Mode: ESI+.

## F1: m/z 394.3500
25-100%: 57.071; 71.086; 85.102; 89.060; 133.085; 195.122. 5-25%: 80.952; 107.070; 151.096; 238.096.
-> Fragment formulas: 195.122 C8H19O5+, 85.102 C6H13+, 71.086 C5H11+, 57.071 C4H9+. Ion C21H48NO5+, likely [M+NH4]+ of C21H44O5; structure open. Class: Organooxygen compounds. It comes off at 77.5 min.
Structure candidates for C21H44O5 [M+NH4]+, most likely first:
2-[2-[2-(2-tridecoxyethoxy)ethoxy]ethoxy]ethanol, CCCCCCCCCCCCCOCCOCCOCCOCCO 0.30
2-[2-[2-[2-(11-methyldodecoxy)ethoxy]ethoxy]ethoxy]ethanol, CC(C)CCCCCCCCCCOCCOCCOCCOCCO 0.05
something else 0.65

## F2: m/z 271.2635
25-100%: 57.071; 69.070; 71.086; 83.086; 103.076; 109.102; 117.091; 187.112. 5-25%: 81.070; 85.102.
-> Fragments: 103.076 C5H11O2+, 71.086 C5H11+, 69.070 C5H9+, 57.071 C4H9+. Ion C17H35O2+, likely [M+H]+ of C17H34O2; structure open. Class: Fatty Acyls. It comes off at 77.5 min.

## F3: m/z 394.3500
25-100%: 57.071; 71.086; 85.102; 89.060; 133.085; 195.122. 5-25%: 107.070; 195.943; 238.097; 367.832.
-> Fragment formulas: 71.086 C5H11+, 57.071 C4H9+. Ion C21H48NO5+, likely [M+NH4]+ of C21H44O5; structure open. Class: Organooxygen compounds. It comes off at 77.5 min.
Structure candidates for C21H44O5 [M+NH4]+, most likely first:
2-[2-[2-(2-tridecoxyethoxy)ethoxy]ethoxy]ethanol, CCCCCCCCCCCCCOCCOCCOCCOCCO 0.30
2-[2-[2-[2-(11-methyldodecoxy)ethoxy]ethoxy]ethoxy]ethanol, CC(C)CCCCCCCCCCOCCOCCOCCOCCO 0.05
something else 0.65

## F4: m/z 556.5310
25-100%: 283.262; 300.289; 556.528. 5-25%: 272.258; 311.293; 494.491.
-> Fragment formulas: 300.289 C18H38NO2+, 283.262 C18H35O2+. Ion formula probably C34H70NO4+. Class: Fatty Acyls. It comes off at 77.5 min.

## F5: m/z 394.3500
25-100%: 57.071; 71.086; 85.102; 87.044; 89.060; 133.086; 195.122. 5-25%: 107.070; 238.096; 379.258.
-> Main product ions: 195.122 C8H19O5+, 107.070 C4H11O3+, 87.044 C4H7O2+, 85.102 C6H13+, 71.086 C5H11+, 57.071 C4H9+. Ion C21H48NO5+, likely [M+NH4]+ of C21H44O5; structure open. Class: Organooxygen compounds. It comes off at 77.5 min.
Structure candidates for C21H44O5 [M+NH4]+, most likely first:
2-[2-[2-(2-tridecoxyethoxy)ethoxy]ethoxy]ethanol, CCCCCCCCCCCCCOCCOCCOCCOCCO 0.30
2-[2-[2-[2-(11-methyldodecoxy)ethoxy]ethoxy]ethoxy]ethanol, CC(C)CCCCCCCCCCOCCOCCOCCOCCO 0.05
something else 0.65

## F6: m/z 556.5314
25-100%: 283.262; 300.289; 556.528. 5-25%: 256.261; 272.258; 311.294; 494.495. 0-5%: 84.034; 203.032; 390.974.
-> Peaks explained: 300.289 C18H38NO2+, 283.262 C18H35O2+. Ion formula probably C34H70NO4+. Class: Fatty Acyls. It comes off at 77.5 min.

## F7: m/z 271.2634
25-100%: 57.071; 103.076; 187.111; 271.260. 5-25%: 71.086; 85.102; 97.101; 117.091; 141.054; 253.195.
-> Fragment formulas: 103.076 C5H11O2+, 71.086 C5H11+, 57.071 C4H9+. Ion C17H35O2+, likely [M+H]+ of C17H34O2; structure open. Class: Fatty Acyls. It comes off at 77.5 min.

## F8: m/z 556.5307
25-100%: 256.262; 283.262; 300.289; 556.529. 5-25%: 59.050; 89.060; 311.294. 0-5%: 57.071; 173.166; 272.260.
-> Fragment formulas: 300.289 C18H38NO2+, 283.262 C18H35O2+. Ion formula probably C34H70NO4+. Class: Fatty Acyls. It comes off at 77.6 min.

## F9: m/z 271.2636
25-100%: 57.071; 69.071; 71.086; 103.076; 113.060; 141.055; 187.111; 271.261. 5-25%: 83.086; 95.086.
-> Fragments: 103.076 C5H11O2+, 71.086 C5H11+, 69.071 C5H9+, 57.071 C4H9+. Ion C17H35O2+, likely [M+H]+ of C17H34O2; structure open. It comes off at 77.6 min.

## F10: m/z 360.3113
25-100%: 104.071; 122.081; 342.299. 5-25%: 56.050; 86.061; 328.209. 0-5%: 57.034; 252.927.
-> Ion C20H42NO4+, likely [M+H]+ of C20H41NO4; structure open. Class: Fatty Acyls. It comes off at 77.6 min.
Structure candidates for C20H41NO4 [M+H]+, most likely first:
[2-amino-3-hydroxy-2-(hydroxymethyl)propyl] hexadecanoate, CCCCCCCCCCCCCCCC(=O)OCC(N)(CO)CO 0.43
[bis(2-hydroxyethyl)amino] hexadecanoate, CCCCCCCCCCCCCCCC(=O)ON(CCO)CCO 0.27
something else 0.30

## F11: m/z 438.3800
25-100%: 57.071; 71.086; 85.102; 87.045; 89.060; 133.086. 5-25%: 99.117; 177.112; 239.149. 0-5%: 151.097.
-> Assigned ions: 239.149 C10H23O6+, 99.117 C7H15+, 87.045 C4H7O2+, 85.102 C6H13+, 71.086 C5H11+, 57.071 C4H9+. Ion C23H52NO6+, likely [M+NH4]+ of C23H48O6; structure open. Class: Organooxygen compounds. It comes off at 77.6 min.
Structure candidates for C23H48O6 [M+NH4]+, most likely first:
2-[2-[2-[2-(2-tridecoxyethoxy)ethoxy]ethoxy]ethoxy]ethanol, CCCCCCCCCCCCCOCCOCCOCCOCCOCCO 0.30
something else 0.70

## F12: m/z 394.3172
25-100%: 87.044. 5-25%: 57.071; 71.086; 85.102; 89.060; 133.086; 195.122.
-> Main product ions: 89.060 C4H9O2+, 87.044 C4H7O2+, 71.086 C5H11+, 57.071 C4H9+. Ion C20H44NO6+, likely [M+NH4]+ of C20H40O6; structure open. It comes off at 77.6 min.
Structure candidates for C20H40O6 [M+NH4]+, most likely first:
2-[2-[2-(2-decoxyethoxy)ethoxy]ethoxy]ethyl acetate, CCCCCCCCCCOCCOCCOCCOCCOC(C)=O 0.21
something else 0.79

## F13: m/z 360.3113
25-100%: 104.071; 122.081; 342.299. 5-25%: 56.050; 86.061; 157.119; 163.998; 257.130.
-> Main product ions: 342.299 C20H40NO3+, 122.081 C4H12NO3+, 104.071 C4H10NO2+. Ion C20H42NO4+, likely [M+H]+ of C20H41NO4; structure open. Class: Fatty Acyls. It comes off at 77.6 min.
Structure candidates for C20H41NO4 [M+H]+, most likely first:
[2-amino-3-hydroxy-2-(hydroxymethyl)propyl] hexadecanoate, CCCCCCCCCCCCCCCC(=O)OCC(N)(CO)CO 0.43
[bis(2-hydroxyethyl)amino] hexadecanoate, CCCCCCCCCCCCCCCC(=O)ON(CCO)CCO 0.27
something else 0.30

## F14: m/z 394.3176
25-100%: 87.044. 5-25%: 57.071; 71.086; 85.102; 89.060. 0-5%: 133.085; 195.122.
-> Assigned ions: 89.060 C4H9O2+, 87.044 C4H7O2+, 71.086 C5H11+, 57.071 C4H9+. Ion C20H44NO6+, likely [M+NH4]+ of C20H40O6; structure open. It comes off at 77.6 min.
Structure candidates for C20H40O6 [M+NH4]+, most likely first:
2-[2-[2-(2-decoxyethoxy)ethoxy]ethoxy]ethyl acetate, CCCCCCCCCCOCCOCCOCCOCCOC(C)=O 0.21
something else 0.79

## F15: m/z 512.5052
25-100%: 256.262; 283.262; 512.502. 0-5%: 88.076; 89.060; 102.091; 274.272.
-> Assigned ions: 283.262 C18H35O2+, 274.272 C16H36NO2+, 256.262 C16H34NO+. Ion formula C32H66NO3+; adduct and structure open. It comes off at 77.6 min.

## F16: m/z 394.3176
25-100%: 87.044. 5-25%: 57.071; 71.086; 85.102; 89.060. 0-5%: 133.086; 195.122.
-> Assigned ions: 89.060 C4H9O2+, 87.044 C4H7O2+, 85.102 C6H13+, 71.086 C5H11+, 57.071 C4H9+. Ion C20H44NO6+, likely [M+NH4]+ of C20H40O6; structure open. It comes off at 77.6 min.
Structure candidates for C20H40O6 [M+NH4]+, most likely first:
2-[2-[2-(2-decoxyethoxy)ethoxy]ethoxy]ethyl acetate, CCCCCCCCCCOCCOCCOCCOCCOC(C)=O 0.21
something else 0.79

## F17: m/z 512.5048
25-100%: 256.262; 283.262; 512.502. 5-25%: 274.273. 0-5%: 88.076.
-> Fragment formulas: 283.262 C18H35O2+, 274.273 C16H36NO2+, 256.262 C16H34NO+, 88.076 C4H10NO+. Ion formula C32H66NO3+; adduct and structure open. It comes off at 77.6 min.

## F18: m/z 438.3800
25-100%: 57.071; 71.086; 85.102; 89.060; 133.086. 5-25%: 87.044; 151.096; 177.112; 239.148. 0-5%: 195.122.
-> Assigned ions: 71.086 C5H11+, 57.071 C4H9+. Ion C23H52NO6+, likely [M+NH4]+ of C23H48O6; structure open. Class: Organooxygen compounds. It comes off at 77.6 min.
Structure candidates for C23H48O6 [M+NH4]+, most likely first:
2-[2-[2-[2-(2-tridecoxyethoxy)ethoxy]ethoxy]ethoxy]ethanol, CCCCCCCCCCCCCOCCOCCOCCOCCOCCO 0.30
something else 0.70

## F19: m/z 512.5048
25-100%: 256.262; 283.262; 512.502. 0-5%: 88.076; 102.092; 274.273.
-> Fragments: 283.262 C18H35O2+, 256.262 C16H34NO+. Ion formula C32H66NO3+; adduct and structure open. It comes off at 77.7 min.

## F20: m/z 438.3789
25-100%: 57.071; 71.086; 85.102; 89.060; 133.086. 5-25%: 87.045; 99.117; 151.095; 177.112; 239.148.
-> Main product ions: 85.102 C6H13+, 71.086 C5H11+, 57.071 C4H9+. Ion C23H52NO6+, likely [M+NH4]+ of C23H48O6; structure open. Class: Organooxygen compounds. It comes off at 77.7 min.
Structure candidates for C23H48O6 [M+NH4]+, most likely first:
2-[2-[2-[2-(2-tridecoxyethoxy)ethoxy]ethoxy]ethoxy]ethanol, CCCCCCCCCCCCCOCCOCCOCCOCCOCCO 0.30
something else 0.70

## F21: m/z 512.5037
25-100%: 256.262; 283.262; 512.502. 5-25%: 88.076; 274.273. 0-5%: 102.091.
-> Main product ions: 283.262 C18H35O2+, 274.273 C16H36NO2+, 256.262 C16H34NO+, 88.076 C4H10NO+. Ion formula C32H66NO3+; adduct and structure open. It comes off at 77.7 min.

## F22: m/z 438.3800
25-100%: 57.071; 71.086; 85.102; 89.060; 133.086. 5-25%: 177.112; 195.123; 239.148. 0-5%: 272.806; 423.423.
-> Assigned ions: 85.102 C6H13+, 71.086 C5H11+, 57.071 C4H9+. Ion C23H52NO6+, likely [M+NH4]+ of C23H48O6; structure open. Class: Organooxygen compounds. It comes off at 77.7 min.
Structure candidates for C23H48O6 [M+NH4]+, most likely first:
2-[2-[2-[2-(2-tridecoxyethoxy)ethoxy]ethoxy]ethoxy]ethanol, CCCCCCCCCCCCCOCCOCCOCCOCCOCCO 0.30
something else 0.70

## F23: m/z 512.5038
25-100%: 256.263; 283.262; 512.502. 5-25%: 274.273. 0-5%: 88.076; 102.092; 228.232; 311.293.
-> Fragments: 283.262 C18H35O2+, 274.273 C16H36NO2+, 256.263 C16H34NO+. Ion formula C32H66NO3+; adduct and structure open. It comes off at 77.7 min.

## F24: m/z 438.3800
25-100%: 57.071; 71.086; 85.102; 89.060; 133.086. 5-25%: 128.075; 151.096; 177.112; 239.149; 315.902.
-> Assigned ions: 239.149 C10H23O6+, 151.096 C6H15O4+, 85.102 C6H13+, 71.086 C5H11+, 57.071 C4H9+. Ion C23H52NO6+, likely [M+NH4]+ of C23H48O6; structure open. Class: Organooxygen compounds. It comes off at 77.7 min.
Structure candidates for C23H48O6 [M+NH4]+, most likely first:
2-[2-[2-[2-(2-tridecoxyethoxy)ethoxy]ethoxy]ethoxy]ethanol, CCCCCCCCCCCCCOCCOCCOCCOCCOCCO 0.30
something else 0.70

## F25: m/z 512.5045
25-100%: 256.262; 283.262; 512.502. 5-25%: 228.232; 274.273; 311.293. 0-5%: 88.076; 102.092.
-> Peaks explained: 311.293 C20H39O2+, 283.262 C18H35O2+, 256.262 C16H34NO+, 228.232 C14H30NO+. Ion formula C32H66NO3+; adduct and structure open. It comes off at 77.7 min.

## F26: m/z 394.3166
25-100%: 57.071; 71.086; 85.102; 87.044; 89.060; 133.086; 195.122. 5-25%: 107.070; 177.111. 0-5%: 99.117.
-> Fragment formulas: 89.060 C4H9O2+, 87.044 C4H7O2+. Ion C20H44NO6+, likely [M+NH4]+ of C20H40O6; structure open. Class: Carboxylic acids and derivatives. It comes off at 77.7 min.

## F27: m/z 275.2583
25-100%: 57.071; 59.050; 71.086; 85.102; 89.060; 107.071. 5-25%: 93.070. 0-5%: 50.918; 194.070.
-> Assigned ions: 85.102 C6H13+, 71.086 C5H11+, 59.050 C3H7O+, 57.071 C4H9+. Ion C16H35O3+, likely [M+H]+ of C16H34O3; structure open. Class: Organooxygen compounds. It comes off at 77.8 min.
Structure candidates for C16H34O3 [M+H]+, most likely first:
2-(2-dodecoxyethoxy)ethanol, CCCCCCCCCCCCOCCOCCO 0.43
1-(2-methoxyethoxymethoxy)dodecane, CCCCCCCCCCCCOCOCCOC 0.05
CCCCCCCCCCCCOCOCC(C)O (in silico) 0.04
CCCCCCCCCCCCOCOCCCO (in silico) 0.04
something else 0.44

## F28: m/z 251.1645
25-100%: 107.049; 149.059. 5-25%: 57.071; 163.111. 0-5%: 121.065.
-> Ion C15H23O3+, likely [M+H]+ of C15H22O3; structure open. It comes off at 77.8 min.
Structure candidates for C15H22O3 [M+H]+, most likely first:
ethyl 3-(3-tert-butyl-4-hydroxyphenyl)propanoate, CCOC(=O)CCc1ccc(O)c(C(C)(C)C)c1 (in silico) 0.16
something else 0.84

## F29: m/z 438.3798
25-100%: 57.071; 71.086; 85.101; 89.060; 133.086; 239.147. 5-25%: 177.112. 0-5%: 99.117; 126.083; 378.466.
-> Fragments: 239.147 C10H23O6+, 99.117 C7H15+, 85.101 C6H13+, 71.086 C5H11+, 57.071 C4H9+. Ion C23H52NO6+, likely [M+NH4]+ of C23H48O6; structure open. Class: Organooxygen compounds. It comes off at 77.8 min.
Structure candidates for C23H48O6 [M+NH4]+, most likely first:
2-[2-[2-[2-(2-tridecoxyethoxy)ethoxy]ethoxy]ethoxy]ethanol, CCCCCCCCCCCCCOCCOCCOCCOCCOCCO 0.30
something else 0.70

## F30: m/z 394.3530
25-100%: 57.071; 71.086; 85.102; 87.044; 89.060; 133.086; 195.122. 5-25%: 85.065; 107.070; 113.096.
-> Main product ions: 195.122 C8H19O5+, 71.086 C5H11+, 57.071 C4H9+. Ion C21H48NO5+, likely [M+NH4]+ of C21H44O5; structure open. Class: Organooxygen compounds. It comes off at 77.8 min.
Structure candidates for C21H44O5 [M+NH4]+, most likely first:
2-[2-[2-(2-tridecoxyethoxy)ethoxy]ethoxy]ethanol, CCCCCCCCCCCCCOCCOCCOCCOCCO 0.30
2-[2-[2-[2-(11-methyldodecoxy)ethoxy]ethoxy]ethoxy]ethanol, CC(C)CCCCCCCCCCOCCOCCOCCOCCO 0.05
something else 0.65

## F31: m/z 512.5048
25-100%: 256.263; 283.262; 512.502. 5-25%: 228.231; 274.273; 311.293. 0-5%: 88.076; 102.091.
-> Peaks explained: 283.262 C18H35O2+, 256.263 C16H34NO+. Ion formula C32H66NO3+; adduct and structure open. It comes off at 77.8 min.

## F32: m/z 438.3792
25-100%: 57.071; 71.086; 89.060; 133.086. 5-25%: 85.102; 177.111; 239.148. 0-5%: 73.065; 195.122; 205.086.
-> Main product ions: 71.086 C5H11+, 57.071 C4H9+. Ion C23H52NO6+, likely [M+NH4]+ of C23H48O6; structure open. Class: Organooxygen compounds. It comes off at 77.8 min.
Structure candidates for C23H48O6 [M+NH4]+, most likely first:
2-[2-[2-[2-(2-tridecoxyethoxy)ethoxy]ethoxy]ethoxy]ethanol, CCCCCCCCCCCCCOCCOCCOCCOCCOCCO 0.30
something else 0.70

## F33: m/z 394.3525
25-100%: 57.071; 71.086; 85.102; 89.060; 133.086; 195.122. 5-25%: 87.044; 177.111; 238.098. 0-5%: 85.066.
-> Peaks explained: 85.102 C6H13+, 71.086 C5H11+, 57.071 C4H9+. Ion C21H48NO5+, likely [M+NH4]+ of C21H44O5; structure open. Class: Organooxygen compounds. It comes off at 77.8 min.
Structure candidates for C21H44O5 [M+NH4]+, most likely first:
2-[2-[2-(2-tridecoxyethoxy)ethoxy]ethoxy]ethanol, CCCCCCCCCCCCCOCCOCCOCCOCCO 0.30
2-[2-[2-[2-(11-methyldodecoxy)ethoxy]ethoxy]ethoxy]ethanol, CC(C)CCCCCCCCCCOCCOCCOCCOCCO 0.05
something else 0.65

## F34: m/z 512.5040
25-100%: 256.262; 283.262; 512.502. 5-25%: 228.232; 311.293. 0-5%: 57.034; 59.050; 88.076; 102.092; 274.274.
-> Assigned ions: 311.293 C20H39O2+, 283.262 C18H35O2+, 274.274 C16H36NO2+, 256.262 C16H34NO+, 228.232 C14H30NO+, 88.076 C4H10NO+. Ion formula C32H66NO3+; adduct and structure open. It comes off at 77.8 min.

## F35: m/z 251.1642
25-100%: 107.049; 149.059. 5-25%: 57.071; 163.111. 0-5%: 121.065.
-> Peaks explained: 163.111 C11H15O+, 149.059 C9H9O2+, 107.049 C7H7O+, 57.071 C4H9+. Ion C15H23O3+, likely [M+H]+ of C15H22O3; structure open. It comes off at 77.8 min.
Structure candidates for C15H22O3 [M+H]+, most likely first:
ethyl 3-(3-tert-butyl-4-hydroxyphenyl)propanoate, CCOC(=O)CCc1ccc(O)c(C(C)(C)C)c1 (in silico) 0.16
something else 0.84

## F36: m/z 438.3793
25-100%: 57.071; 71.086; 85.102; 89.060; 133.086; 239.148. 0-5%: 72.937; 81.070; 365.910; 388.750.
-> Fragment formulas: 71.086 C5H11+, 57.071 C4H9+. Ion C23H52NO6+, likely [M+NH4]+ of C23H48O6; structure open. Class: Organooxygen compounds. It comes off at 77.8 min.
Structure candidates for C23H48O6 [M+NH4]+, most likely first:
2-[2-[2-[2-(2-tridecoxyethoxy)ethoxy]ethoxy]ethoxy]ethanol, CCCCCCCCCCCCCOCCOCCOCCOCCOCCO 0.30
something else 0.70

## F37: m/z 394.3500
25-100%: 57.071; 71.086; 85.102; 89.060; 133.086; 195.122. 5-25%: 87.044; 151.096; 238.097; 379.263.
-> Main product ions: 195.122 C8H19O5+, 85.102 C6H13+, 71.086 C5H11+, 57.071 C4H9+. Ion C21H48NO5+, likely [M+NH4]+ of C21H44O5; structure open. Class: Organooxygen compounds. It comes off at 77.8 min.
Structure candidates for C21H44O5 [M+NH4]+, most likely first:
2-[2-[2-(2-tridecoxyethoxy)ethoxy]ethoxy]ethanol, CCCCCCCCCCCCCOCCOCCOCCOCCO 0.30
2-[2-[2-[2-(11-methyldodecoxy)ethoxy]ethoxy]ethoxy]ethanol, CC(C)CCCCCCCCCCOCCOCCOCCOCCO 0.05
something else 0.65

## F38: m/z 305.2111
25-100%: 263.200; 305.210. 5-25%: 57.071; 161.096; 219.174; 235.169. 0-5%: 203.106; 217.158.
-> Fragment formulas: 263.200 C17H27O2+, 235.169 C15H23O2+, 219.174 C15H23O+, 57.071 C4H9+. Ion formula C19H29O3+; adduct and structure open. It comes off at 77.8 min.

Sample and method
Sample origin: Streptomyces coelicolor
Mass spectrometer: Diones UltiMate 3000
Preparation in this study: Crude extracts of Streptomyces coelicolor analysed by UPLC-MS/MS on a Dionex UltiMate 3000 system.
Dataset: Streptomyces data August 2019
